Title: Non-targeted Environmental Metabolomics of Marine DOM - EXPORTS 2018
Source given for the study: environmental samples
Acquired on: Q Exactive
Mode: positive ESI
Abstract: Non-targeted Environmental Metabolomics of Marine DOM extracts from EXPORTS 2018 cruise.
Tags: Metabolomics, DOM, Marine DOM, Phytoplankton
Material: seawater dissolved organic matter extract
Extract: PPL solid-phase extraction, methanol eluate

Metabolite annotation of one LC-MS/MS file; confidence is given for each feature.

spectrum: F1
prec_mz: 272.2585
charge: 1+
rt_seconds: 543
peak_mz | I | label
254.2480 | 100 | C16H32NO+ (H2O lost)
272.2592 | 89 | C16H34NO2+ precursor
213.1850 | 48 | C13H25O2+ (C3H9N lost)
100.0757 | 16 | C5H10NO+
195.1379 | 11 | 
104.0706 | 10 | C4H10NO2+
86.0602 | 7 | C4H8NO+
Result: The ion is C16H34NO2+.

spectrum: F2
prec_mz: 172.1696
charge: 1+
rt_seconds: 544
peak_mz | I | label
172.1697 | 100 | C10H22NO+ precursor
88.0758 | 20 | C4H10NO+ (C6H12 lost)
102.0914 | 11 | C5H12NO+ (C5H10 lost)
116.1071 | 3 | C6H14NO+ (C4H8 lost)
109.1015 | 1 | C8H13+ (C2H9NO lost)
100.0756 | 1 | C5H10NO+ (C5H12 lost)
85.1013 | 1 | C6H13+ (C4H9NO lost)
Result: C10H22NO+; most likely C10H21NO as [M+H]+. No structure assigned.
Chance of each structure for C10H21NO [M+H]+: Decanamide, CCCCCCCCCC(N)=O, p=0.20; other, p=0.80

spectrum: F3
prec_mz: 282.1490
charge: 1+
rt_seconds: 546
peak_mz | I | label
195.0805 | 100 | C14H11O+ (C4H9NO lost)
167.0856 | 72 | C13H11+
212.1071 | 52 | C14H14NO+ (C4H6O lost)
194.0965 | 7 | C14H12N+ (C4H8O2 lost)
282.1487 | 6 | C18H20NO2+ precursor
Result: C18H20NO2+; most likely C18H19NO2 as [M+H]+. No structure assigned.
Chance of each structure for C18H19NO2 [M+H]+: CCCC(=O)NC(C(=O)c1ccccc1)c1ccccc1 (in silico), p=0.07; 2-methyl-N-(2-oxo-1,2-diphenylethyl)propanamide, CC(C)C(=O)NC(C(=O)c1ccccc1)c1ccccc1, p=0.05; other, p=0.88

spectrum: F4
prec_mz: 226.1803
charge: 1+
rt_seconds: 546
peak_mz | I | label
226.1804 | 100 | C13H24NO2+ precursor
180.1748 | 80 | C12H22N+ (CH2O2 lost)
163.1482 | 36 | C12H19+ (CH5NO2 lost)
81.0701 | 30 | C6H9+
83.0857 | 25 | C6H11+
95.0856 | 23 | C7H11+
107.0856 | 20 | C8H11+
121.1012 | 18 | C9H13+
97.1013 | 18 | C7H13+
181.1588 | 13 | C12H21O+ (CH3NO lost)
93.0700 | 11 | C7H9+
173.1327 | 10 | C13H17+ (2 H2O + NH3 lost)
198.1853 | 10 | 
124.1121 | 9 | C8H14N+
208.1696 | 9 | C13H22NO+ (H2O lost)
97.0649 | 9 | C6H9O+
111.0805 | 8 | C7H11O+
79.0545 | 6 | C6H7+
114.0915 | 6 | C6H12NO+
138.1279 | 6 | C9H16N+ (C4H8O2 lost)
110.0965 | 6 | C7H12N+
100.0758 | 6 | C5H10NO+
Result: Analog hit: Brassylic acid | O=C(O)CCCCCCCCCCCC(=O)O | [M+H-H2O]+ | delta -0.9840 | +HN -O. Ion formula C13H24NO2+. Likely change: O replaced by NH (such as acid to amide). Treat the relationship as a lead only.

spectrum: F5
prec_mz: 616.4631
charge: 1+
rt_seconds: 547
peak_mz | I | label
117.0911 | 100 | C6H13O2+
175.1329 | 42 | C9H19O3+
233.1746 | 14 | C12H25O4+
115.0753 | 14 | C6H11O2+
280.1887 | 12 | 
99.0805 | 6 | C6H11O+
101.0962 | 5 | C6H13O+
291.2172 | 4 | C15H31O5+
200.2370 | 4 | C13H30N+
Result: [M+NH4]+ of C30H62O11: PPG (10), CC(O)COC(C)COC(C)COC(C)COC(C)COC(C)COC(C)COC(C)COC(C)COC(C)CO, or an isomer much like it.
Chance of each structure for C30H62O11 [M+NH4]+: PPG (10), CC(O)COC(C)COC(C)COC(C)COC(C)COC(C)COC(C)COC(C)COC(C)COC(C)CO, p=0.47; CC(O)COC(C)COC(C)COC(C)COC(C)COCC(C)OCC(C)OCC(C)OCC(C)OCC(C)O, p=0.10; other, p=0.43

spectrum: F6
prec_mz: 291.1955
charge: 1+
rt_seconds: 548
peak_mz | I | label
273.1850 | 100 | C18H25O2+ (H2O lost)
291.1953 | 45 | C18H27O3+ precursor
231.1745 | 25 | C16H23O+ (C2H4O2 lost)
255.1746 | 15 | C18H23O+ (2 H2O lost)
203.1430 | 15 | C14H19O+ (C4H8O2 lost)
175.1120 | 13 | C12H15O+
229.1587 | 12 | C16H21O+ (C2H6O2 lost)
213.1635 | 11 | C16H21+ (C2H6O3 lost)
231.1389 | 11 | C15H19O2+ (C3H8O lost)
133.1012 | 10 | C10H13+
171.1171 | 8 | C13H15+
199.1114 | 7 | 
185.1321 | 7 | C14H17+
245.1529 | 7 | 
215.1428 | 7 | C15H19O+ (C3H8O2 lost)
228.1312 | 7 | 
211.1484 | 7 | C16H19+ (C2H8O3 lost)
119.0857 | 7 | C9H11+
273.1499 | 7 | 
95.0855 | 6 | C7H11+
107.0857 | 6 | C8H11+
159.1172 | 6 | C12H15+
Result: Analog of androstanedione (CC12CCC3C(CCC4CC(=O)CCC43C)C1CCC2=O); mass difference +1.9793, +O -CH2. Likely C18H26O3, observed as [M+H]+. Treat the relationship as a lead only.

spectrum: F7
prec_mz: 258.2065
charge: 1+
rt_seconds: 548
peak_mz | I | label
226.1803 | 100 | C13H24NO2+ (CH4O lost)
180.1747 | 24 | C12H22N+ (C2H6O3 lost)
163.1482 | 21 | C12H19+ (C2H9NO3 lost)
181.1587 | 11 | C12H21O+ (C2H7NO2 lost)
81.0701 | 9 | C6H9+
173.1326 | 8 | C13H17+ (CH11NO3 lost)
95.0856 | 8 | C7H11+
107.0856 | 8 | C8H11+
83.0857 | 7 | C6H11+
121.1012 | 7 | C9H13+
208.1696 | 6 | C13H22NO+ (CH6O2 lost)
97.1012 | 5 | C7H13+
198.1852 | 4 | C12H24NO+ (C2H4O2 lost)
93.0699 | 4 | C7H9+
Result: The ion is C14H28NO3+. Likely class: Fatty Acyls.

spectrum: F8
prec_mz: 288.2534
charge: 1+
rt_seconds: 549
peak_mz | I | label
88.0757 | 100 | C4H10NO+
227.2006 | 59 | C14H27O2+ (C2H7NO lost)
288.2533 | 37 | C16H34NO3+ precursor
106.0862 | 24 | C4H12NO2+
Result: Lauryl diethanolamide, C16H33NO3, [M+H]+, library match (level 2). SMILES CCCCCCCCCCCC(=O)N(CCO)CCO Chain isomers are possible.

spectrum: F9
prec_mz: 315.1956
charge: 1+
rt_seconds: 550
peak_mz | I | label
297.1841 | 100 | C20H25O2+ (H2O lost)
315.1952 | 62 | C20H27O3+ precursor
241.0981 | 33 | 
251.1801 | 19 | C19H23+ (CH2O2 + H2O lost)
297.1490 | 18 | 
209.1334 | 17 | C16H17+
269.1537 | 16 | C18H21O2+ (C2H6O lost)
159.1168 | 14 | C12H15+
119.0857 | 14 | C9H11+
255.1377 | 14 | C17H19O2+ (C3H8O lost)
283.1068 | 13 | 
157.1012 | 12 | C12H13+
195.1163 | 11 | C15H15+
121.1010 | 11 | C9H13+
237.1638 | 11 | C18H21+ (C2H6O3 lost)
269.1898 | 10 | C19H25O+ (CH2O2 lost)
97.0649 | 10 | C6H9O+
95.0856 | 10 | C7H11+
171.1170 | 10 | C13H15+
133.1011 | 9 | C10H13+
107.0855 | 9 | C8H11+
237.1280 | 9 | C17H17O+ (C3H10O2 lost)
Result: The ion is C20H27O3+.

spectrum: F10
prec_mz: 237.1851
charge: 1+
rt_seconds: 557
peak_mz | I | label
137.0962 | 100 | C9H13O+
237.1847 | 100 | C15H25O2+ precursor
219.1745 | 67 | C15H23O+ (H2O lost)
121.1012 | 65 | C9H13+
161.1326 | 65 | C12H17+ (C3H8O2 lost)
179.1067 | 65 | C11H15O2+ (C4H10 lost)
107.0856 | 62 | C8H11+
159.1170 | 62 | C12H15+ (C3H10O2 lost)
177.1276 | 59 | C12H17O+ (C3H8O lost)
109.1013 | 55 | C8H13+
177.1638 | 53 | C13H21+ (C2H4O2 lost)
179.1428 | 52 | C12H19O+ (C3H6O lost)
95.0856 | 50 | C7H11+
135.1167 | 42 | C10H15+
123.0806 | 38 | 
151.1120 | 38 | C10H15O+ (C5H10O lost)
201.1642 | 35 | C15H21+ (2 H2O lost)
119.0858 | 27 | C9H11+
205.1218 | 26 | 
179.0686 | 25 | 
111.0804 | 25 | C7H11O+
145.1015 | 23 | 
Result: The ion is C15H25O2+.

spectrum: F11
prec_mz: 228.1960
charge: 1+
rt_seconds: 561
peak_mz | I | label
95.0854 | 100 | C7H11+
109.1011 | 65 | C8H13+
175.1479 | 63 | C13H19+ (2 H2O + NH3 lost)
81.0700 | 39 | C6H9+
83.0856 | 33 | C6H11+
97.1010 | 26 | C7H13+
193.1584 | 24 | C13H21O+ (H2O + NH3 lost)
133.1010 | 22 | C10H13+ (C3H13NO2 lost)
119.0854 | 19 | C9H11+
93.0698 | 12 | C7H9+
147.1166 | 12 | C11H15+ (C2H11NO2 lost)
151.1479 | 11 | C11H19+ (C2H7NO2 lost)
111.0803 | 10 | C7H11O+
228.1956 | 10 | C13H26NO2+ precursor
137.0959 | 8 | 
97.0647 | 8 | C6H9O+
123.1166 | 8 | C9H15+
107.0854 | 8 | C8H11+
105.0698 | 7 | C8H9+
211.1690 | 7 | C13H23O2+ (NH3 lost)
149.1323 | 7 | C11H17+ (C2H9NO2 lost)
135.1166 | 6 | C10H15+ (C3H11NO2 lost)
Result: The ion is C13H26NO2+. Likely class: Fatty Acyls.

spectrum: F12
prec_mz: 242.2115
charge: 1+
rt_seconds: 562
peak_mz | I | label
242.2116 | 100 | C14H28NO2+ precursor
210.1853 | 29 | C13H24NO+ (CH4O lost)
95.0855 | 26 | C7H11+
109.1012 | 17 | C8H13+
81.0701 | 15 | C6H9+
175.1481 | 13 | C13H19+ (CH9NO2 lost)
83.0857 | 11 | C6H11+
225.1850 | 10 | C14H25O2+ (NH3 lost)
133.1012 | 9 | C10H13+
93.0699 | 9 | C7H9+
119.0856 | 7 | C9H11+
107.0855 | 5 | C8H11+
193.1587 | 5 | C13H21O+ (CH7NO lost)
97.1012 | 5 | C7H13+
147.1168 | 5 | C11H15+ (C3H13NO2 lost)
130.1591 | 4 | C8H20N+
192.1747 | 4 | C13H22N+ (CH6O2 lost)
111.0805 | 4 | C7H11O+
105.0699 | 4 | C8H9+
97.0649 | 4 | C6H9O+
91.0542 | 3 | C7H7+
79.0544 | 3 | C6H7+
Result: The ion is C14H28NO2+.

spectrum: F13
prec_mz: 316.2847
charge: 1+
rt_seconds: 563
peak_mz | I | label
95.0856 | 100 | C7H11+
81.0701 | 97 | C6H9+
245.2265 | 92 | C18H29+ (H9NO3 lost)
263.2370 | 88 | C18H31O+ (2 H2O + NH3 lost)
83.0857 | 86 | C6H11+
97.1012 | 81 | C7H13+
109.1013 | 75 | C8H13+
280.2637 | 54 | C18H34NO+ (2 H2O lost)
123.1168 | 43 | C9H15+
133.1012 | 39 | C10H13+
147.1169 | 38 | C11H15+
111.1168 | 34 | C8H15+
161.1326 | 34 | C12H17+
298.2742 | 34 | C18H36NO2+ (H2O lost)
121.1013 | 32 | C9H13+
107.0856 | 29 | C8H11+
119.0856 | 27 | C9H11+
137.1325 | 27 | C10H17+
135.1169 | 26 | C10H15+
299.2581 | 25 | C18H35O3+ (NH3 lost)
155.1431 | 24 | C10H19O+
175.1482 | 23 | 
Result: The ion is C18H38NO3+.

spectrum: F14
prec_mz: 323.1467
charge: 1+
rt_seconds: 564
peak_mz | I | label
323.1471 | 100 | C15H24NaO6+ precursor
251.1254 | 11 | C12H20NaO4+ (C3H4O2 lost)
265.1047 | 9 | C12H18NaO5+ (C3H6O lost)
235.1305 | 7 | C12H20NaO3+ (C3H4O3 lost)
306.2437 | 5 | 
123.0419 | 3 | C5H8NaO2+
193.0838 | 3 | C9H14NaO3+
305.1749 | 3 | 
123.0804 | 3 | 
95.0857 | 3 | C7H11+
109.1012 | 2 | C8H13+
193.1586 | 2 | C13H21O+
109.0648 | 2 | C7H9O+
245.1541 | 2 | 
209.0787 | 2 | C9H14NaO4+
107.0855 | 2 | C8H11+
291.1598 | 2 | 
137.0964 | 2 | C9H13O+
177.0894 | 2 | C9H14NaO2+
121.1013 | 2 | C9H13+
119.0857 | 2 | C9H11+
133.1011 | 2 | C10H13+
Result: C15H24NaO6+; most likely C15H24O6 as [M+Na]+. No structure assigned.

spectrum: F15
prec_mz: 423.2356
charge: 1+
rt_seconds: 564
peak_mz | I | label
423.2371 | 100 | C21H36NaO7+ precursor
195.0996 | 15 | C9H16NaO3+
251.1250 | 12 | C12H20NaO4+
123.0414 | 4 | C5H8NaO2+
109.1018 | 4 | C8H13+
229.1445 | 4 | C12H21O4+
179.0694 | 3 | C10H11O3+
123.0809 | 3 | 
237.1099 | 3 | C11H18NaO4+
179.1066 | 3 | C11H15O2+
97.0651 | 3 | C6H9O+
121.1018 | 3 | C9H13+
95.0859 | 2 | C7H11+
293.1371 | 2 | 
107.0854 | 2 | C8H11+
387.1784 | 2 | 
157.1016 | 2 | C12H13+
137.0963 | 2 | C9H13O+
193.0845 | 2 | C9H14NaO3+
163.0749 | 2 | C10H11O2+
99.0445 | 2 | C5H7O2+
109.0647 | 2 | C7H9O+
Result: C21H36NaO7+; most likely C21H36O7 as [M+Na]+. No structure assigned.

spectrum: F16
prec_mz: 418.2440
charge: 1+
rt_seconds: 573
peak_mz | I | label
201.1122 | 100 | C10H17O4+
129.0546 | 50 | C6H9O3+
111.0441 | 38 | C6H7O2+
401.2175 | 31 | C20H33O8+ (NH3 lost)
147.0653 | 31 | C6H11O4+
183.1017 | 25 | C10H15O3+
101.0598 | 19 | C5H9O2+
329.1598 | 13 | C16H25O7+ (C4H11NO lost)
255.1591 | 5 | C14H23O4+
109.1013 | 5 | C8H13+
229.1441 | 4 | C12H21O4+
Result: The ion is C20H36NO8+.

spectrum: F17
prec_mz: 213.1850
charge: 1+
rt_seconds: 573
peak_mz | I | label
213.1850 | 100 | C13H25O2+ precursor
95.0856 | 68 | C7H11+
81.0701 | 42 | C6H9+
121.1012 | 25 | 
135.1169 | 21 | C10H15+ (C3H10O2 lost)
107.0856 | 18 | C8H11+
177.1638 | 18 | C13H21+ (2 H2O lost)
109.1012 | 16 | C8H13+
93.0700 | 15 | C7H9+
83.0857 | 12 | C6H11+
97.1012 | 8 | C7H13+
137.1325 | 7 | C10H17+ (C3H8O2 lost)
79.0544 | 6 | C6H7+
99.0806 | 6 | C6H11O+
113.0961 | 5 | C7H13O+
149.1327 | 5 | C11H17+ (C2H8O2 lost)
111.0805 | 4 | C7H11O+
85.0649 | 4 | C5H9O+
97.0649 | 4 | C6H9O+
137.0963 | 3 | 
Result: C13H25O2+; most likely C13H24O2 as [M+H]+. No structure assigned.

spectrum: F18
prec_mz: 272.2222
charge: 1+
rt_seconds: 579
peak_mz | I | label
240.1960 | 100 | C14H26NO2+ (CH4O lost)
194.1904 | 19 | C13H24N+ (C2H6O3 lost)
177.1638 | 19 | C13H21+ (C2H9NO3 lost)
95.0856 | 16 | C7H11+
121.1013 | 14 | C9H13+
237.1851 | 12 | C15H25O2+ (H2O + NH3 lost)
81.0701 | 8 | C6H9+
195.1742 | 8 | C13H23O+ (C2H7NO2 lost)
109.1012 | 8 | C8H13+
135.1169 | 8 | C10H15+
254.2480 | 8 | 
187.1482 | 7 | C14H19+ (CH11NO3 lost)
107.0855 | 6 | C8H11+
167.1069 | 6 | 
83.0857 | 6 | C6H11+
195.1376 | 6 | C12H19O2+ (C3H11NO lost)
111.0443 | 6 | C6H7O2+
222.1852 | 5 | C14H24NO+ (CH6O2 lost)
255.1594 | 5 | 
97.1012 | 5 | C7H13+
209.1898 | 4 | C14H25O+ (CH5NO2 lost)
97.0649 | 4 | C6H9O+
Result: The ion is C15H30NO3+.

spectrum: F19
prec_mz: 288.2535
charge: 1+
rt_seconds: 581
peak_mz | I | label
106.0862 | 100 | C4H12NO2+
88.0757 | 50 | C4H10NO+
227.2006 | 24 | C14H27O2+ (C2H7NO lost)
288.2532 | 15 | C16H34NO3+ precursor
270.2427 | 4 | C16H32NO2+ (H2O lost)
Result: [M+H]+ of C16H33NO3: Lauryl diethanolamide, CCCCCCCCCCCC(=O)N(CCO)CCO, or an isomer much like it.
Chance of each structure for C16H33NO3 [M+H]+: Lauryl diethanolamide, CCCCCCCCCCCC(=O)N(CCO)CCO, p=0.16; other, p=0.84

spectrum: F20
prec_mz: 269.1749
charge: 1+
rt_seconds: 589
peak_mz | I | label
195.1379 | 100 | C12H19O2+ (C3H6O2 lost)
109.1012 | 18 | C8H13+
269.1752 | 14 | C15H25O4+ precursor
149.1326 | 13 | C11H17+
139.0753 | 12 | C8H11O2+
151.1482 | 12 | C11H19+
135.0804 | 11 | C9H11O+
137.0961 | 10 | C9H13O+
167.1431 | 9 | C11H19O+
193.1587 | 9 | C13H21O+ (C2H4O3 lost)
191.1430 | 7 | C13H19O+ (C2H6O3 lost)
95.0855 | 5 | C7H11+
125.0961 | 5 | C8H13O+
175.1482 | 5 | C13H19+ (C2H6O4 lost)
Result: The ion is C15H25O4+.
